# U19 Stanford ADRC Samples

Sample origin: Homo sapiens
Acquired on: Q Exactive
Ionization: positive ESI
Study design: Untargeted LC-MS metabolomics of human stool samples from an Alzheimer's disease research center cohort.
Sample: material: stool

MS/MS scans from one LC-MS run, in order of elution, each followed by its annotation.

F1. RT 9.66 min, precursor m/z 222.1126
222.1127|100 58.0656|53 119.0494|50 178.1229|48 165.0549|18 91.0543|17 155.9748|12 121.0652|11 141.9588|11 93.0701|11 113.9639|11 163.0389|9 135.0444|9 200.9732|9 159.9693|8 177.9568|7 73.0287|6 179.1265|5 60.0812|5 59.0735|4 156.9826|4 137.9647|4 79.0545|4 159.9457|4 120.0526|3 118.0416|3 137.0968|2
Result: Composition C12H16NO3+; not identified further.
Peaks: 58.0656 C3H8N+ (C9H8O3 lost); 60.0812 C3H10N+ (C9H6O3 lost); 73.0287 C3H5O2+ (C9H11NO lost); 79.0545 C6H7+ (C6H9NO3 lost); 91.0543 C7H7+ (C5H9NO3 lost); 93.0701 C7H9+ (C5H7NO3 lost); 119.0494 C8H7O+ (C4H9NO2 lost); 121.0652 C8H9O+ (C4H7NO2 lost); 135.0444 C8H7O2+ (C4H9NO lost); 137.0968 C9H13O+ (C3H3NO2 lost); 163.0389 C9H7O3+ (C3H9N lost); 165.0549 C9H9O3+ (C3H7N lost); 178.1229 C11H16NO+ (CO2 lost); 222.1127 C12H16NO3+ precursor

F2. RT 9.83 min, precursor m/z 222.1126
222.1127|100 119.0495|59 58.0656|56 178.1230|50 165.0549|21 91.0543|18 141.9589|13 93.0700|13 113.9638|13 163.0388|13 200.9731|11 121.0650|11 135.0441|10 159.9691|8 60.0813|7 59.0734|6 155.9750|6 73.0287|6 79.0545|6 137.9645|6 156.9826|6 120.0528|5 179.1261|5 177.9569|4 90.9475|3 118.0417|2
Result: Composition C12H16NO3+; not identified further.
Peaks: 58.0656 C3H8N+ (C9H8O3 lost); 60.0813 C3H10N+ (C9H6O3 lost); 73.0287 C3H5O2+ (C9H11NO lost); 79.0545 C6H7+ (C6H9NO3 lost); 91.0543 C7H7+ (C5H9NO3 lost); 93.0700 C7H9+ (C5H7NO3 lost); 119.0495 C8H7O+ (C4H9NO2 lost); 121.0650 C8H9O+ (C4H7NO2 lost); 135.0441 C8H7O2+ (C4H9NO lost); 163.0388 C9H7O3+ (C3H9N lost); 165.0549 C9H9O3+ (C3H7N lost); 178.1230 C11H16NO+ (CO2 lost); 222.1127 C12H16NO3+ precursor

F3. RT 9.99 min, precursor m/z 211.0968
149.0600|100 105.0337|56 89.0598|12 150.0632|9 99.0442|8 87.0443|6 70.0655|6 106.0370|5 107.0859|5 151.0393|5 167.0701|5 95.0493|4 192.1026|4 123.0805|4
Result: Likely formula C11H14O4 ([M+H]+, ion C11H15O4+).
Peaks: 87.0443 C4H7O2+ (C7H8O2 lost); 89.0598 C4H9O2+ (C7H6O2 lost); 95.0493 C6H7O+ (C5H8O3 lost); 99.0442 C5H7O2+ (C6H8O2 lost); 105.0337 C7H5O+ (C4H10O3 lost); 107.0859 C8H11+ (C3H4O4 lost); 123.0805 C8H11O+ (C3H4O3 lost); 149.0600 C9H9O2+ (C2H6O2 lost); 151.0393 C8H7O3+ (C3H8O lost); 167.0701 C9H11O3+ (C2H4O lost)
Possible structures for C11H14O4 [M+H]+ (probability): 2-(2-Hydroxyethoxy)ethyl benzoate, O=C(OCCOCCO)c1ccccc1 (0.58); not listed (0.42)

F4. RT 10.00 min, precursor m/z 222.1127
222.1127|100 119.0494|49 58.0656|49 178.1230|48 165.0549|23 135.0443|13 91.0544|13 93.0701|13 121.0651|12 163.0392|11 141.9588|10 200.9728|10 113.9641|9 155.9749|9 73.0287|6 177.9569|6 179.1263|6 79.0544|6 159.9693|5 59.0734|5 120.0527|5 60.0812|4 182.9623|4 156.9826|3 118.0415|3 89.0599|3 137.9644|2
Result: Composition C12H16NO3+; not identified further.
Peaks: 58.0656 C3H8N+ (C9H8O3 lost); 60.0812 C3H10N+ (C9H6O3 lost); 73.0287 C3H5O2+ (C9H11NO lost); 79.0544 C6H7+ (C6H9NO3 lost); 91.0544 C7H7+ (C5H9NO3 lost); 93.0701 C7H9+ (C5H7NO3 lost); 119.0494 C8H7O+ (C4H9NO2 lost); 121.0651 C8H9O+ (C4H7NO2 lost); 135.0443 C8H7O2+ (C4H9NO lost); 163.0392 C9H7O3+ (C3H9N lost); 165.0549 C9H9O3+ (C3H7N lost); 178.1230 C11H16NO+ (CO2 lost); 222.1127 C12H16NO3+ precursor
